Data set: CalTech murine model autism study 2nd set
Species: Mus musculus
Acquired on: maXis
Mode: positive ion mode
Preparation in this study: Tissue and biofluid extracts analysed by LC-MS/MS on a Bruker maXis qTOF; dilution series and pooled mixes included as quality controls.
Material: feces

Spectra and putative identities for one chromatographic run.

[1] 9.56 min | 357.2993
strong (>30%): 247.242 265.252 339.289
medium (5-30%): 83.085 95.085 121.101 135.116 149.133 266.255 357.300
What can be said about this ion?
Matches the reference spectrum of MG 18:1: C21H40O4, ion [M+H]+. (monoacylglycerol).
Annotated peaks: 357.300 C21H41O4+ (precursor); 339.289 C21H39O3+ loss of H2O; 265.252 C18H33O+ loss of C3H8O3; 247.242 C18H31+; 149.133 C11H17+; 135.116 C10H15+; 121.101 C9H13+; 95.085 C7H11+; 83.085 C6H11+

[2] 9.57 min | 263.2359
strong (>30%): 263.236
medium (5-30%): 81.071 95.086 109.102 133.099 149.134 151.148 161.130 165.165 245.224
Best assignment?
The ion is C18H31O+. May be an in-source fragment.
Annotated peaks: 263.236 C18H31O+ (precursor); 245.224 C18H29+ loss of H2O; 151.148 C11H19+; 133.099 C10H13+; 109.102 C8H13+; 95.086 C7H11+

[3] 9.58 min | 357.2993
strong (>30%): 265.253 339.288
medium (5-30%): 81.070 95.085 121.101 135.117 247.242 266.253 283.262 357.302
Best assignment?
[M+H]+ of MG 18:1, C21H40O4; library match, given at the level the spectrum supports. Belongs to monoacylglycerol.
Annotated peaks: 357.302 C21H41O4+ (precursor); 339.288 C21H39O3+ loss of H2O; 283.262 C18H35O2+ loss of C3H6O2; 265.253 C18H33O+ loss of C3H8O3; 247.242 C18H31+; 135.117 C10H15+; 121.101 C9H13+; 95.085 C7H11+; 81.070 C6H9+

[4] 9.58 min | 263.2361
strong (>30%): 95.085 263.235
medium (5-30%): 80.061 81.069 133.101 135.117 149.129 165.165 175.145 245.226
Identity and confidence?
The ion is C18H31O+. May be an in-source fragment.
Annotated peaks: 263.235 C18H31O+ (precursor); 245.226 C18H29+ loss of H2O; 135.117 C10H15+; 133.101 C10H13+; 95.085 C7H11+; 81.069 C6H9+

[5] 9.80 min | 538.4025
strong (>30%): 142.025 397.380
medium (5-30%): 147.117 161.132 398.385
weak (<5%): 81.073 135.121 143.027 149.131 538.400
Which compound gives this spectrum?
Likely formula C31H56NO4P ([M+H]+, ion C31H57NO4P+). Class: Steroids and steroid derivatives.
Ranked candidates for C31H56NO4P [M+H]+: CCC(CCC(C)C1CCC2C3CC=C4CC(OP(=O)(O)OCCN)CCC4(C)C3CCC12C)C(C)C 0.30; not listed 0.70
Annotated peaks: 538.400 C31H57NO4P+ (precursor); 397.380 C29H49+; 161.132 C12H17+; 149.131 C11H17+; 147.117 C11H15+; 142.025 C2H9NO4P+

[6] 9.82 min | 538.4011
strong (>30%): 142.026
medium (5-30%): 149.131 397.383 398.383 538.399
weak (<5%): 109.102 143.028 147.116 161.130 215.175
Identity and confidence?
Likely formula C31H56NO4P ([M+H]+, ion C31H57NO4P+). Class: Steroids and steroid derivatives.
Ranked candidates for C31H56NO4P [M+H]+: CCC(CCC(C)C1CCC2C3CC=C4CC(OP(=O)(O)OCCN)CCC4(C)C3CCC12C)C(C)C 0.30; not listed 0.70
Annotated peaks: 538.399 C31H57NO4P+ (precursor); 397.383 C29H49+; 149.131 C11H17+; 147.116 C11H15+; 142.026 C2H9NO4P+

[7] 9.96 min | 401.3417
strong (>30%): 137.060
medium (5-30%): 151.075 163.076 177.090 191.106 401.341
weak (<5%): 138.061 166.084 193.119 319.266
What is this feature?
The ion is C27H45O2+. Class: Prenol lipids.
Ranked candidates for C27H44O2 [M+H]+: CC(=CCCC1(C)CCc2cc(O)cc(C)c2O1)CCCC(C)CCCC(C)C 0.30; not listed 0.70
Annotated peaks: 401.341 C27H45O2+ (precursor); 191.106 C12H15O2+; 177.090 C11H13O2+; 163.076 C10H11O2+; 151.075 C9H11O2+; 137.060 C8H9O2+

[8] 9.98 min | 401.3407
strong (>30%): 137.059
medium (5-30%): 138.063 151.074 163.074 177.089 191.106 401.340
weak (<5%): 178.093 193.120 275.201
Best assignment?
The ion is C27H45O2+. Class: Prenol lipids.
Ranked candidates for C27H44O2 [M+H]+: CC(=CCCC1(C)CCc2cc(O)cc(C)c2O1)CCCC(C)CCCC(C)C 0.30; not listed 0.70
Annotated peaks: 401.340 C27H45O2+ (precursor); 191.106 C12H15O2+; 177.089 C11H13O2+; 163.074 C10H11O2+; 151.074 C9H11O2+; 137.059 C8H9O2+

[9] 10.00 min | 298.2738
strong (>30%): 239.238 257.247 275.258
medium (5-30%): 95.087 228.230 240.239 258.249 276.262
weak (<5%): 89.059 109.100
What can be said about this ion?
The ion is C18H36NO2+.
Annotated peaks: 257.247 C16H33O2+ loss of C2H3N; 239.238 C16H31O+ loss of C2H5NO; 228.230 C14H30NO+ loss of C4H6O

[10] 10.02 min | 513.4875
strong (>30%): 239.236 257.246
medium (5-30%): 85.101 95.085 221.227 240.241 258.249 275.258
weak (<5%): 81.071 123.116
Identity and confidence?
The ion is C32H65O4+. Class: Fatty Acyls.
Annotated peaks: 275.258 C16H35O3+; 257.246 C16H33O2+; 239.236 C16H31O+; 221.227 C16H29+; 123.116 C9H15+; 95.085 C7H11+; 85.101 C6H13+

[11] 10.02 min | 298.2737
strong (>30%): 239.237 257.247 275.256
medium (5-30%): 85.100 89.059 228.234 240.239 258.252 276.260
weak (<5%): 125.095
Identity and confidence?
The ion is C18H36NO2+.
Annotated peaks: 257.247 C16H33O2+ loss of C2H3N; 239.237 C16H31O+ loss of C2H5NO; 125.095 C8H13O+; 85.100 C6H13+

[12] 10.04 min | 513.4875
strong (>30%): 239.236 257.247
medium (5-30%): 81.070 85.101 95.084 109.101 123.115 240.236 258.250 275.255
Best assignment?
The ion is C32H65O4+. Class: Fatty Acyls.
Annotated peaks: 275.255 C16H35O3+; 257.247 C16H33O2+; 239.236 C16H31O+; 123.115 C9H15+; 109.101 C8H13+; 95.084 C7H11+; 85.101 C6H13+; 81.070 C6H9+

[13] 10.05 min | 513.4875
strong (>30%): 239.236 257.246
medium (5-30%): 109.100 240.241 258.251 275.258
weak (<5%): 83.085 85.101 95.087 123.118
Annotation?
The ion is C32H65O4+. Class: Fatty Acyls.
Annotated peaks: 275.258 C16H35O3+; 257.246 C16H33O2+; 239.236 C16H31O+; 109.100 C8H13+; 85.101 C6H13+; 83.085 C6H11+

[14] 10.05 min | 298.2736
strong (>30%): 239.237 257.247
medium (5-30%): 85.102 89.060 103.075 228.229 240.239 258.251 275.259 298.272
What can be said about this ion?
The ion is C18H36NO2+.
Annotated peaks: 298.272 C18H36NO2+ (precursor); 257.247 C16H33O2+ loss of C2H3N; 239.237 C16H31O+ loss of C2H5NO; 103.075 C5H11O2+; 85.102 C6H13+

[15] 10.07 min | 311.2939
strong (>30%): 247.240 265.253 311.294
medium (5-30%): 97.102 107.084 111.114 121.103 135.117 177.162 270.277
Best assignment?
Likely formula C20H38O2 ([M+H]+, ion C20H39O2+). Class: Fatty Acyls.
Annotated peaks: 311.294 C20H39O2+ (precursor); 265.253 C18H33O+ loss of C2H6O; 247.240 C18H31+ loss of C2H8O2; 135.117 C10H15+; 107.084 C8H11+; 97.102 C7H13+

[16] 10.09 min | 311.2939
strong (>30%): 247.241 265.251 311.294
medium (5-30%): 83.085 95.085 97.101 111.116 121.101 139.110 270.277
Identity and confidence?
Likely formula C20H38O2 ([M+H]+, ion C20H39O2+). Class: Fatty Acyls.
Annotated peaks: 311.294 C20H39O2+ (precursor); 265.251 C18H33O+ loss of C2H6O; 247.241 C18H31+ loss of C2H8O2; 139.110 C9H15O+; 121.101 C9H13+; 111.116 C8H15+; 97.101 C7H13+; 95.085 C7H11+; 83.085 C6H11+

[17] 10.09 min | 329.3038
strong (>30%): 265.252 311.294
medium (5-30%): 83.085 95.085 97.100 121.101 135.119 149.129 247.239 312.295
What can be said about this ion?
Likely formula C20H40O3 ([M+H]+, ion C20H41O3+). Class: Fatty Acyls.
Ranked candidates for C20H40O3 [M+H]+: ethyl 12-hydroxyoctadecanoate, CCCCCCC(O)CCCCCCCCCCC(=O)OCC 0.09; ethyl 10-hydroxyoctadecanoate, CCCCCCCCC(O)CCCCCCCCC(=O)OCC 0.07; ethyl 9-hydroxyoctadecanoate, CCCCCCCCCC(O)CCCCCCCC(=O)OCC 0.06; not listed 0.78
Annotated peaks: 311.294 C20H39O2+ loss of H2O; 265.252 C18H33O+ loss of C2H8O2; 247.239 C18H31+ loss of C2H10O3; 121.101 C9H13+; 97.100 C7H13+; 95.085 C7H11+; 83.085 C6H11+

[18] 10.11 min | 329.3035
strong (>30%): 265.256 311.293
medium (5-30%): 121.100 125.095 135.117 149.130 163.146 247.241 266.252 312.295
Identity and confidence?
Likely formula C20H40O3 ([M+H]+, ion C20H41O3+). Class: Fatty Acyls.
Ranked candidates for C20H40O3 [M+H]+: ethyl 12-hydroxyoctadecanoate, CCCCCCC(O)CCCCCCCCCCC(=O)OCC 0.09; ethyl 10-hydroxyoctadecanoate, CCCCCCCCC(O)CCCCCCCCC(=O)OCC 0.07; ethyl 9-hydroxyoctadecanoate, CCCCCCCCCC(O)CCCCCCCC(=O)OCC 0.06; not listed 0.78
Annotated peaks: 311.293 C20H39O2+ loss of H2O; 247.241 C18H31+ loss of C2H10O3; 163.146 C12H19+; 135.117 C10H15+; 125.095 C8H13O+; 121.100 C9H13+

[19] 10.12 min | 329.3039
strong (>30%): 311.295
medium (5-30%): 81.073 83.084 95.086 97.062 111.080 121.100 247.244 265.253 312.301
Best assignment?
Likely formula C20H40O3 ([M+H]+, ion C20H41O3+). Class: Fatty Acyls.
Ranked candidates for C20H40O3 [M+H]+: ethyl 12-hydroxyoctadecanoate, CCCCCCC(O)CCCCCCCCCCC(=O)OCC 0.09; ethyl 10-hydroxyoctadecanoate, CCCCCCCCC(O)CCCCCCCCC(=O)OCC 0.07; ethyl 9-hydroxyoctadecanoate, CCCCCCCCCC(O)CCCCCCCC(=O)OCC 0.06; not listed 0.78
Annotated peaks: 311.295 C20H39O2+ loss of H2O; 265.253 C18H33O+ loss of C2H8O2; 121.100 C9H13+; 111.080 C7H11O+; 95.086 C7H11+; 83.084 C6H11+

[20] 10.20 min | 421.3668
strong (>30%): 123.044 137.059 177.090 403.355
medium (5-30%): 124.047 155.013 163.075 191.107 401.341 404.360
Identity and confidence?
Likely formula C27H48O3 ([M+H]+, ion C27H49O3+). Class: Fatty Acyls.
Annotated peaks: 403.355 C27H47O2+ loss of H2O; 191.107 C12H15O2+; 177.090 C11H13O2+; 163.075 C10H11O2+; 137.059 C8H9O2+; 123.044 C7H7O2+
